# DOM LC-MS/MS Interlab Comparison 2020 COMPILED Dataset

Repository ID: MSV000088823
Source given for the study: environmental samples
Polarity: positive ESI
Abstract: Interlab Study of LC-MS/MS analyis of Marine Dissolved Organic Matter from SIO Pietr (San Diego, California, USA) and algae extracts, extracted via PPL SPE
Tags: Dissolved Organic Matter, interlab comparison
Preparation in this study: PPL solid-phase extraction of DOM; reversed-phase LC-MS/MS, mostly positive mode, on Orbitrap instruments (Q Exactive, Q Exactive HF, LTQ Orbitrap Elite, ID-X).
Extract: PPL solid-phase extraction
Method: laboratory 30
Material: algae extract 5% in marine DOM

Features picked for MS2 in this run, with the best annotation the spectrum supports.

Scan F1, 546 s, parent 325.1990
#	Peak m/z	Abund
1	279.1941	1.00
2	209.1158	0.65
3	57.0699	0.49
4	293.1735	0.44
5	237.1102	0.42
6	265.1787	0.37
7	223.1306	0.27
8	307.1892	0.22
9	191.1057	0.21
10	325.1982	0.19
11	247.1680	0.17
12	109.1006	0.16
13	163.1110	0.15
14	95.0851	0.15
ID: The ion is C18H29O5+. (p = 0.99).
Assigned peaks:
  325.1982 C18H29O5+ precursor
  307.1892 C18H27O4+ (H2O lost)
  293.1735 C17H25O4+ (CH4O lost)
  279.1941 C17H27O3+ (CH2O2 lost)
  265.1787 C16H25O3+ (C2H4O2 lost)
  247.1680 C16H23O2+ (C2H6O3 lost)
  237.1102 C13H17O4+ (C5H12O lost)
  209.1158 C12H17O3+ (C6H12O2 lost)
  191.1057 C12H15O2+ (C6H14O3 lost)
  163.1110 C11H15O+ (C7H14O4 lost)
  109.1006 C8H13+
  95.0851 C7H11+
  57.0699 C4H9+

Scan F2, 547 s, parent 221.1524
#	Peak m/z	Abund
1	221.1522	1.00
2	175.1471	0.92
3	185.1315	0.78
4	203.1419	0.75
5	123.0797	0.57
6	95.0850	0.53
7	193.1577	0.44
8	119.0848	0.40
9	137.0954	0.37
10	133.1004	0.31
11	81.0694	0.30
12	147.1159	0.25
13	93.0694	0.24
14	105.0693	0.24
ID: The ion is C14H21O2+. (p = 1.00).
Assigned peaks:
  221.1522 C14H21O2+ precursor
  203.1419 C14H19O+ (H2O lost)
  193.1577 C13H21O+ (CO lost)
  185.1315 C14H17+ (2 H2O lost)
  175.1471 C13H19+ (CH2O2 lost)
  147.1159 C11H15+ (C3H6O2 lost)
  137.0954 C9H13O+ (C5H8O lost)
  133.1004 C10H13+ (C4H8O2 lost)
  123.0797 C8H11O+ (C6H10O lost)
  119.0848 C9H11+ (C5H10O2 lost)
  105.0693 C8H9+ (C6H12O2 lost)
  95.0850 C7H11+ (C7H10O2 lost)
  93.0694 C7H9+ (C7H12O2 lost)
  81.0694 C6H9+ (C8H12O2 lost)

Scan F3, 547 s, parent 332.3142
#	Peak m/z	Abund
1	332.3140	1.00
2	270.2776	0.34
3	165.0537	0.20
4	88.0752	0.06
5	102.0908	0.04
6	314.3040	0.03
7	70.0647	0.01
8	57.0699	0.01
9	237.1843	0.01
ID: The ion is C19H42NO3+. (p = 0.98).
Assigned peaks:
  332.3140 C19H42NO3+ precursor
  314.3040 C19H40NO2+ (H2O lost)
  270.2776 C17H36NO+ (C2H6O2 lost)
  102.0908 C5H12NO+
  88.0752 C4H10NO+
  70.0647 C4H8N+

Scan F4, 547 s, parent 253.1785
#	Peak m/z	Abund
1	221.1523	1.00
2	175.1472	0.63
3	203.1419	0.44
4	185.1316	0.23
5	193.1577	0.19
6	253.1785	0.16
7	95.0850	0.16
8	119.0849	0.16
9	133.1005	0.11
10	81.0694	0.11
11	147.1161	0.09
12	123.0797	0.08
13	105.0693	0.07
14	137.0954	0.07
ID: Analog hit: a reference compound | CC(C(=O)O)=C1CCC2(C)CCC(O)C(C)C2C1=O | [M+H]+ | delta -13.9793 | +H2 -O. So [M+H]+ of C15H24O3. Likely change: a carbonyl reduced to CH2. The scaffold is a hypothesis.
Assigned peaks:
  253.1785 C15H25O3+ precursor
  221.1523 C14H21O2+ (CH4O lost)
  203.1419 C14H19O+ (CH6O2 lost)
  193.1577 C13H21O+ (C2H4O2 lost)
  185.1316 C14H17+ (CH8O3 lost)
  175.1472 C13H19+ (C2H6O3 lost)
  147.1161 C11H15+ (C4H10O3 lost)
  137.0954 C9H13O+ (C6H12O2 lost)
  133.1005 C10H13+ (C5H12O3 lost)
  123.0797 C8H11O+ (C7H14O2 lost)
  119.0849 C9H11+ (C6H14O3 lost)
  105.0693 C8H9+ (C7H16O3 lost)
  95.0850 C7H11+ (C8H14O3 lost)
  81.0694 C6H9+ (C9H16O3 lost)

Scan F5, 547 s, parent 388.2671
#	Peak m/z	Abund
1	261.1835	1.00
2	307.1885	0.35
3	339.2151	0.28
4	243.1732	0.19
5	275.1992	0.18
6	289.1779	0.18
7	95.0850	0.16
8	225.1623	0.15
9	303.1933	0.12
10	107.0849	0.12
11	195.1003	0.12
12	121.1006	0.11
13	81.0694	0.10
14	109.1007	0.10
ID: C20H38NO6+; most likely C20H34O6 as [M+NH4]+. No structure assigned. (p = 0.95).
Assigned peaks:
  339.2151 C19H31O5+ (CH7NO lost)
  307.1885 C18H27O4+ (C2H11NO2 lost)
  303.1933 C19H27O3+ (CH11NO3 lost)
  289.1779 C18H25O3+ (C2H13NO3 lost)
  275.1992 C18H27O2+ (C2H11NO4 lost)
  261.1835 C17H25O2+ (C3H13NO4 lost)
  243.1732 C17H23O+ (C3H15NO5 lost)
  225.1623 C17H21+ (C3H17NO6 lost)
  195.1003 C11H15O3+ (C9H23NO3 lost)
  121.1006 C9H13+
  109.1007 C8H13+
  107.0849 C8H11+
  95.0850 C7H11+
  81.0694 C6H9+
